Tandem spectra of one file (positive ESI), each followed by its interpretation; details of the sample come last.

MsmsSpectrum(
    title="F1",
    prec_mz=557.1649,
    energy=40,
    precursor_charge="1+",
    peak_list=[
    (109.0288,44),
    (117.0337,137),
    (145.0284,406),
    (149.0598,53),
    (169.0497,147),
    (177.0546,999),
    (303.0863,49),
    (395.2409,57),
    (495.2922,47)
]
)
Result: The ion is C28H29O12+. Likely class: Cinnamic acids and derivatives. Estimated probability 0.91. RT = 349 s.
Fragment ions: m/z 303.0863 C16H15O6+ | m/z 177.0546 C10H9O3+ | m/z 169.0497 C8H9O4+ | m/z 149.0598 C9H9O2+ | m/z 145.0284 C9H5O2+ | m/z 117.0337 C8H5O+ | m/z 109.0288 C6H5O2+

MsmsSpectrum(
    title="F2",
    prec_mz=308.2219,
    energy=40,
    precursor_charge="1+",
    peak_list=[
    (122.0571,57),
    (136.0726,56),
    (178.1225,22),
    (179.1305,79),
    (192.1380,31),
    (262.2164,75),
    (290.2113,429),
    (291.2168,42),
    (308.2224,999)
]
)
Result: The ion is C18H30NO3+. Another ion of the same compound would help confirm this. Estimated probability 0.98. RT = 348 s.
Fragment ions: m/z 308.2224 C18H30NO3+ precursor | m/z 290.2113 C18H28NO2+ (loss of H2O) | m/z 262.2164 C17H28NO+ (loss of CH2O2) | m/z 192.1380 C12H18NO+ | m/z 179.1305 C11H17NO+• | m/z 178.1225 C11H16NO+

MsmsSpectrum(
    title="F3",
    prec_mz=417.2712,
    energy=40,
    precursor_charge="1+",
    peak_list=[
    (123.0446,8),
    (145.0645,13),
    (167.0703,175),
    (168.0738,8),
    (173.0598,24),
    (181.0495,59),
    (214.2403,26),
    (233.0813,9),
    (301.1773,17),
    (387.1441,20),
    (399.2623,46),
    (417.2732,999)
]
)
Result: The ion is C22H38N2NaO4+. Another ion of the same compound would help confirm this. Estimated probability 0.91. RT = 354 s.
Fragment ions: m/z 417.2732 C22H38N2NaO4+ precursor | m/z 399.2623 C22H36N2NaO3+ (loss of H2O) | m/z 301.1773 C17H26NaO3+ | m/z 181.0495 C9H9O4+ | m/z 173.0598 C11H9O2+ | m/z 167.0703 C9H11O3+ | m/z 145.0645 C10H9O+ | m/z 123.0446 C7H7O2+

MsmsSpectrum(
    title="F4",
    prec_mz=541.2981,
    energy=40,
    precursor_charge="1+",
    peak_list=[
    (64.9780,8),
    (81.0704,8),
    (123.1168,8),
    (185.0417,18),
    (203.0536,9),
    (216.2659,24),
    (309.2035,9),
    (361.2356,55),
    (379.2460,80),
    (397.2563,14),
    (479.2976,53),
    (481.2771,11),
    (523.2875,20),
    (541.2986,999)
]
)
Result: C26H46NaO10+; most likely C26H46O10 as [M+Na]+. No structure assigned. Estimated probability 0.97. RT = 358 s.
Fragment ions: m/z 541.2986 C26H46NaO10+ precursor | m/z 523.2875 C26H44NaO9+ (loss of H2O) | m/z 481.2771 C24H42NaO8+ (loss of C2H4O2) | m/z 479.2976 C25H44NaO7+ (loss of CH2O3) | m/z 397.2563 C20H38NaO6+ | m/z 379.2460 C20H36NaO5+ | m/z 361.2356 C20H34NaO4+ | m/z 309.2035 C16H30NaO4+ | m/z 203.0536 C6H12NaO6+ | m/z 185.0417 C6H10NaO5+ | m/z 123.1168 C9H15+ | m/z 81.0704 C6H9+

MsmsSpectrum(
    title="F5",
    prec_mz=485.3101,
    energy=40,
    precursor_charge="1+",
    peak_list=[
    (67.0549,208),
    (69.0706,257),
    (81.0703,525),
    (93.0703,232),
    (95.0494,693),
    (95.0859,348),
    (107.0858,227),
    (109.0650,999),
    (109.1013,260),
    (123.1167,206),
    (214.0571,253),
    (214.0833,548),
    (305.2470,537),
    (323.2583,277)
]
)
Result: The ion is C26H45O8+. Estimated probability 0.98. RT = 358 s.
Fragment ions: m/z 323.2583 C20H35O3+ | m/z 305.2470 C20H33O2+ | m/z 214.0833 C10H14O5+• | m/z 123.1167 C9H15+ | m/z 109.1013 C8H13+ | m/z 109.0650 C7H9O+ | m/z 107.0858 C8H11+ | m/z 95.0859 C7H11+ | m/z 95.0494 C6H7O+ | m/z 93.0703 C7H9+ | m/z 81.0703 C6H9+ | m/z 69.0706 C5H9+ | m/z 67.0549 C5H7+

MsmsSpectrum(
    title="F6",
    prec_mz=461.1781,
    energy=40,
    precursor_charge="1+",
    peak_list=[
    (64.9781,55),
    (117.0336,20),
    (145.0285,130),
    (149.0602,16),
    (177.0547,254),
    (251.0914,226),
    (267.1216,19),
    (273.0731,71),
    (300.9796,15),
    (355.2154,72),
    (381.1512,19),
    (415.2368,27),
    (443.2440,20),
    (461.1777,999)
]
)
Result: C22H30NaO9+; most likely C22H30O9 as [M+Na]+. No structure assigned. Likely class: Cinnamic acids and derivatives. Estimated probability 0.95. RT = 358 s.
Fragment ions: m/z 461.1777 C22H30NaO9+ precursor | m/z 381.1512 C17H26NaO8+ (loss of C5H4O) | m/z 273.0731 C13H14NaO5+ | m/z 267.1216 C12H20NaO5+ | m/z 251.0914 C13H15O5+ | m/z 177.0547 C10H9O3+ | m/z 149.0602 C9H9O2+ | m/z 145.0285 C9H5O2+ | m/z 117.0336 C8H5O+

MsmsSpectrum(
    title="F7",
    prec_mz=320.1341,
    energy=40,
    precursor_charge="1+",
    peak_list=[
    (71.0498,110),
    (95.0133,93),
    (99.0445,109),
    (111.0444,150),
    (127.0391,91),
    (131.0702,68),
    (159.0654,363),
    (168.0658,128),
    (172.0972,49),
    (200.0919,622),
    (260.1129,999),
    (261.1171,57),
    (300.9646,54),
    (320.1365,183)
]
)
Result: The ion is C13H22NO8+. Likely class: Carboxylic acids and derivatives. Estimated probability 0.96. RT = 350 s.
Fragment ions: m/z 320.1365 C13H22NO8+ precursor | m/z 260.1129 C11H18NO6+ (loss of C2H4O2) | m/z 200.0919 C9H14NO4+ | m/z 172.0972 C8H14NO3+ | m/z 168.0658 C8H10NO3+ | m/z 159.0654 C7H11O4+ | m/z 131.0702 C6H11O3+ | m/z 127.0391 C6H7O3+ | m/z 111.0444 C6H7O2+ | m/z 99.0445 C5H7O2+ | m/z 95.0133 C5H3O2+ | m/z 71.0498 C4H7O+

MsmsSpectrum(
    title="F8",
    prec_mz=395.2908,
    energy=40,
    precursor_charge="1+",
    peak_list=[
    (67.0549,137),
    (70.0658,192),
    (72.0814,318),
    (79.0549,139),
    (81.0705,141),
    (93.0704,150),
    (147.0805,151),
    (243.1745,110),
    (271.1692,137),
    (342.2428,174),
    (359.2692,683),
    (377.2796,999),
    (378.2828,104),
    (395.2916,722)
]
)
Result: The ion is C22H39N2O4+. Estimated probability 0.97. RT = 349 s.
Fragment ions: m/z 395.2916 C22H39N2O4+ precursor | m/z 377.2796 C22H37N2O3+ (loss of H2O) | m/z 359.2692 C22H35N2O2+ (loss of 2 H2O) | m/z 342.2428 C22H32NO2+ (loss of 2 H2O + NH3) | m/z 147.0805 C10H11O+ | m/z 93.0704 C7H9+ | m/z 81.0705 C6H9+ | m/z 79.0549 C6H7+ | m/z 72.0814 C4H10N+ | m/z 70.0658 C4H8N+ | m/z 67.0549 C5H7+

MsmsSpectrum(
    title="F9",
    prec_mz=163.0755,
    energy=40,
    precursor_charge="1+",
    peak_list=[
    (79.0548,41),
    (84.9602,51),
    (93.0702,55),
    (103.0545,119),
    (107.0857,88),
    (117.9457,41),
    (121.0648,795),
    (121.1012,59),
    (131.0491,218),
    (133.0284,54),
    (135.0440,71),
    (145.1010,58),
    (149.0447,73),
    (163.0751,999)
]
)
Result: The ion is C10H11O2+. Estimated probability 1.00. RT = 345 s.
Fragment ions: m/z 163.0751 C10H11O2+ precursor | m/z 135.0440 C8H7O2+ (loss of C2H4) | m/z 133.0284 C8H5O2+ (loss of C2H6) | m/z 131.0491 C9H7O+ (loss of CH4O) | m/z 121.0648 C8H9O+ (loss of C2H2O) | m/z 107.0857 C8H11+ (loss of C2O2) | m/z 103.0545 C8H7+ (loss of C2H4O2) | m/z 93.0702 C7H9+ (loss of C3H2O2) | m/z 79.0548 C6H7+ (loss of C4H4O2)

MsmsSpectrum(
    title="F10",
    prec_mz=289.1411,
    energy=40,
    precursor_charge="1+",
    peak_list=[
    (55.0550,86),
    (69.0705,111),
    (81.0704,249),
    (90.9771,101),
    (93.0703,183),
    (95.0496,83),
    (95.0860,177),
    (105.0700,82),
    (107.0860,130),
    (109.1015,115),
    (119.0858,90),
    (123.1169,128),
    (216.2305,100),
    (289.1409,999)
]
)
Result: C15H22NaO4+; most likely C15H22O4 as [M+Na]+. No structure assigned. Estimated probability 0.97. RT = 347 s.
Fragment ions: m/z 289.1409 C15H22NaO4+ precursor | m/z 123.1169 C9H15+ | m/z 119.0858 C9H11+ | m/z 109.1015 C8H13+ | m/z 107.0860 C8H11+ | m/z 105.0700 C8H9+ | m/z 95.0860 C7H11+ | m/z 95.0496 C6H7O+ | m/z 93.0703 C7H9+ | m/z 81.0704 C6H9+ | m/z 69.0705 C5H9+ | m/z 55.0550 C4H7+

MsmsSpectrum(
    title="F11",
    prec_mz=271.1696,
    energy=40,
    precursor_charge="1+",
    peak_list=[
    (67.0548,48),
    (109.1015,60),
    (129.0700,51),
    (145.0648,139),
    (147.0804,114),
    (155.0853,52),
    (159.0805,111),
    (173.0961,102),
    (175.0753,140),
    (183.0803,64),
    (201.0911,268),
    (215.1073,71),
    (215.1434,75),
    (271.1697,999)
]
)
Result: The ion is C18H23O2+. Estimated probability 0.99. RT = 354 s.
Fragment ions: m/z 271.1697 C18H23O2+ precursor | m/z 215.1434 C15H19O+ (loss of C3H4O) | m/z 215.1073 C14H15O2+ (loss of C4H8) | m/z 201.0911 C13H13O2+ (loss of C5H10) | m/z 183.0803 C13H11O+ (loss of C5H12O) | m/z 175.0753 C11H11O2+ (loss of C7H12) | m/z 173.0961 C12H13O+ (loss of C6H10O) | m/z 159.0805 C11H11O+ | m/z 155.0853 C12H11+ | m/z 147.0804 C10H11O+ | m/z 145.0648 C10H9O+ | m/z 129.0700 C10H9+ | m/z 109.1015 C8H13+ | m/z 67.0548 C5H7+

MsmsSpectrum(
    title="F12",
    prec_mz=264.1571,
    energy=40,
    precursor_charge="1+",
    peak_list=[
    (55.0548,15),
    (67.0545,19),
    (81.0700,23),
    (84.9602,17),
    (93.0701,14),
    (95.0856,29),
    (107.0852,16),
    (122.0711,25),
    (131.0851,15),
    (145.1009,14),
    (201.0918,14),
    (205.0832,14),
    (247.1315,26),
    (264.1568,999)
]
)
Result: The ion is C13H23NNaO3+. Another ion of the same compound would help confirm this. Estimated probability 0.93. RT = 350 s.
Fragment ions: m/z 264.1568 C13H23NNaO3+ precursor | m/z 247.1315 C13H20NaO3+ (loss of NH3) | m/z 205.0832 C10H14NaO3+ (loss of C3H9N) | m/z 145.1009 C11H13+ | m/z 131.0851 C10H11+ | m/z 107.0852 C8H11+ | m/z 95.0856 C7H11+ | m/z 93.0701 C7H9+ | m/z 81.0700 C6H9+ | m/z 67.0545 C5H7+ | m/z 55.0548 C4H7+

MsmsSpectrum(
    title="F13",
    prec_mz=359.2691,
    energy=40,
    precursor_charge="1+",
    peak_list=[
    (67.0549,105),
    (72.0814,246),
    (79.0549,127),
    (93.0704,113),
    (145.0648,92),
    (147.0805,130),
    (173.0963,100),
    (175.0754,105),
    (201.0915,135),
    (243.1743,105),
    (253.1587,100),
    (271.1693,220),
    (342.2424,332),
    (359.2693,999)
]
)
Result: Ion formula probably C22H35N2O2+. Estimated probability 0.76. RT = 348 s.
Fragment ions: m/z 359.2693 C22H35N2O2+ precursor | m/z 342.2424 C22H32NO2+ (loss of NH3) | m/z 271.1693 C18H23O2+ (loss of C4H12N2) | m/z 243.1743 C17H23O+ | m/z 201.0915 C13H13O2+ | m/z 175.0754 C11H11O2+ | m/z 173.0963 C12H13O+ | m/z 147.0805 C10H11O+ | m/z 145.0648 C10H9O+ | m/z 93.0704 C7H9+ | m/z 79.0549 C6H7+ | m/z 72.0814 C4H10N+ | m/z 67.0549 C5H7+

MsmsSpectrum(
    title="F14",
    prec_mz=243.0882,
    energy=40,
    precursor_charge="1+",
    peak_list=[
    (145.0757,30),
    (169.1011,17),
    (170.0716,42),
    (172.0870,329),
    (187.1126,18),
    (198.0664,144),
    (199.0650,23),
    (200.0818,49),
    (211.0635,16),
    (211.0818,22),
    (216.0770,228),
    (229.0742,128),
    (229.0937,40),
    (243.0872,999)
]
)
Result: Tentative: lumichrome (C12H10N4O2, [M+H]+), Cc1cc2nc3[nH]c(=O)[nH]c(=O)c3nc2cc1C, or a close isomer. Belongs to Organoheterocyclic compounds > Pteridines and derivatives. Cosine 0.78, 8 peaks. RT = 349 s.
Fragment ions: m/z 243.0872 C12H11N4O2+ precursor | m/z 216.0770 C11H10N3O2+ (loss of HCN) | m/z 200.0818 C11H10N3O+ (loss of HNCO) | m/z 198.0664 C11H8N3O+ (loss of CH3NO) | m/z 172.0870 C10H10N3+ (loss of C2HNO2) | m/z 170.0716 C10H8N3+ (loss of C2H3NO2) | m/z 145.0757 C9H9N2+ (loss of C3H2N2O2)

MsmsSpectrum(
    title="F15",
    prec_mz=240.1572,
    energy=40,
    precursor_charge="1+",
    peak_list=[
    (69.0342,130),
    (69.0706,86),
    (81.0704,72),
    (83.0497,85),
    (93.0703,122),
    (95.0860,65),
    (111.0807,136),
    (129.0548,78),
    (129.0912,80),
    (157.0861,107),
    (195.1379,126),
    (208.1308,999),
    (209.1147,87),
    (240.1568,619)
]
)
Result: The ion is C11H23NNaO3+. Another ion of the same compound would help confirm this. Estimated probability 0.92. RT = 343 s.
Fragment ions: m/z 240.1568 C11H23NNaO3+ precursor | m/z 209.1147 C10H18NaO3+ (loss of CH5N) | m/z 208.1308 C10H19NNaO2+ (loss of CH4O) | m/z 157.0861 C8H13O3+ (loss of C3H10NNa) | m/z 129.0912 C7H13O2+ | m/z 129.0548 C6H9O3+ | m/z 111.0807 C7H11O+ | m/z 95.0860 C7H11+ | m/z 93.0703 C7H9+ | m/z 83.0497 C5H7O+ | m/z 81.0704 C6H9+ | m/z 69.0706 C5H9+ | m/z 69.0342 C4H5O+

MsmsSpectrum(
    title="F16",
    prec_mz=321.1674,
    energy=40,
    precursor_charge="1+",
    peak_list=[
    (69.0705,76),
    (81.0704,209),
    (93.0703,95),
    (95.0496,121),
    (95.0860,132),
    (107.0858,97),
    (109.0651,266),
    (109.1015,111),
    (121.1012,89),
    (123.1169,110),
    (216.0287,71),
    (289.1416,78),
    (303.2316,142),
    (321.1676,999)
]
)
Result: C16H26NaO5+; most likely C16H26O5 as [M+Na]+. No structure assigned. Estimated probability 0.95. RT = 355 s.
Fragment ions: m/z 321.1676 C16H26NaO5+ precursor | m/z 289.1416 C15H22NaO4+ (loss of CH4O) | m/z 123.1169 C9H15+ | m/z 121.1012 C9H13+ | m/z 109.1015 C8H13+ | m/z 109.0651 C7H9O+ | m/z 107.0858 C8H11+ | m/z 95.0860 C7H11+ | m/z 95.0496 C6H7O+ | m/z 93.0703 C7H9+ | m/z 81.0704 C6H9+ | m/z 69.0705 C5H9+

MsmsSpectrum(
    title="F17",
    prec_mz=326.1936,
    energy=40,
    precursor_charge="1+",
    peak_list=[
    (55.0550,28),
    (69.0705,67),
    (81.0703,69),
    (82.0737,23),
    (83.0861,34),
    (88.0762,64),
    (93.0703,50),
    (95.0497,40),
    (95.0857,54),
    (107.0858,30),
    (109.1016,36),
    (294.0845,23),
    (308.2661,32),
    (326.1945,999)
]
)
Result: The ion is C15H29NNaO5+. Another ion of the same compound would help confirm this. Estimated probability 0.90. RT = 354 s.
Fragment ions: m/z 326.1945 C15H29NNaO5+ precursor | m/z 109.1016 C8H13+ | m/z 107.0858 C8H11+ | m/z 95.0857 C7H11+ | m/z 95.0497 C6H7O+ | m/z 93.0703 C7H9+ | m/z 88.0762 C4H10NO+ | m/z 83.0861 C6H11+ | m/z 81.0703 C6H9+ | m/z 69.0705 C5H9+ | m/z 55.0550 C4H7+

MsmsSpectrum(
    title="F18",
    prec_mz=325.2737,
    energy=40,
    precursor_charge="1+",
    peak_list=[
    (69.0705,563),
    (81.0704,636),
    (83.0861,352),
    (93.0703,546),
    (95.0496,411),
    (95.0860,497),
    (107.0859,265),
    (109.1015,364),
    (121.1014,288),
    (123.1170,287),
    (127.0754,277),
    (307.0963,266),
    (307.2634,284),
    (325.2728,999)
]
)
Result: The ion is C20H37O3+. Estimated probability 0.99. RT = 353 s.
Fragment ions: m/z 325.2728 C20H37O3+ precursor | m/z 307.2634 C20H35O2+ (loss of H2O) | m/z 127.0754 C7H11O2+ | m/z 123.1170 C9H15+ | m/z 121.1014 C9H13+ | m/z 109.1015 C8H13+ | m/z 107.0859 C8H11+ | m/z 95.0860 C7H11+ | m/z 95.0496 C6H7O+ | m/z 93.0703 C7H9+ | m/z 83.0861 C6H11+ | m/z 81.0704 C6H9+ | m/z 69.0705 C5H9+

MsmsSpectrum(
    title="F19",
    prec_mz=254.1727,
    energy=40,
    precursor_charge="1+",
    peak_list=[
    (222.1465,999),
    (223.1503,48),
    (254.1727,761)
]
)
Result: The ion is C12H25NNaO3+. Another ion of the same compound would help confirm this. Estimated probability 0.92. RT = 355 s.
Fragment ions: m/z 254.1727 C12H25NNaO3+ precursor | m/z 222.1465 C11H21NNaO2+ (loss of CH4O)

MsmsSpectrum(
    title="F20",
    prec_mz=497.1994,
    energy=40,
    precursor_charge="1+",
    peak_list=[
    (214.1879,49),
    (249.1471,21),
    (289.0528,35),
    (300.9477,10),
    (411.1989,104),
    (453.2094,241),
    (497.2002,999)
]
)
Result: C22H34NaO11+; most likely C22H34O11 as [M+Na]+. No structure assigned. Estimated probability 0.93. RT = 342 s.
Fragment ions: m/z 497.2002 C22H34NaO11+ precursor | m/z 453.2094 C21H34NaO9+ (loss of CO2) | m/z 411.1989 C19H32NaO8+ (loss of C3H2O3) | m/z 289.0528 C9H14NaO9+ | m/z 249.1471 C13H22NaO3+

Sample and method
Species: Triticum aestivum
Mass spectrometer: Thermo Q Exactive HF-X Orbitrap
Run details: strain: Zhoumai 22; extract: 80% methanol; method: positive polarity, C18; material: grain; chromatography: Reversed phase; Thermo Hypersil GOLD C18 (100 x 2.1mm, 1.9um); sample source: wheat grains
Dataset: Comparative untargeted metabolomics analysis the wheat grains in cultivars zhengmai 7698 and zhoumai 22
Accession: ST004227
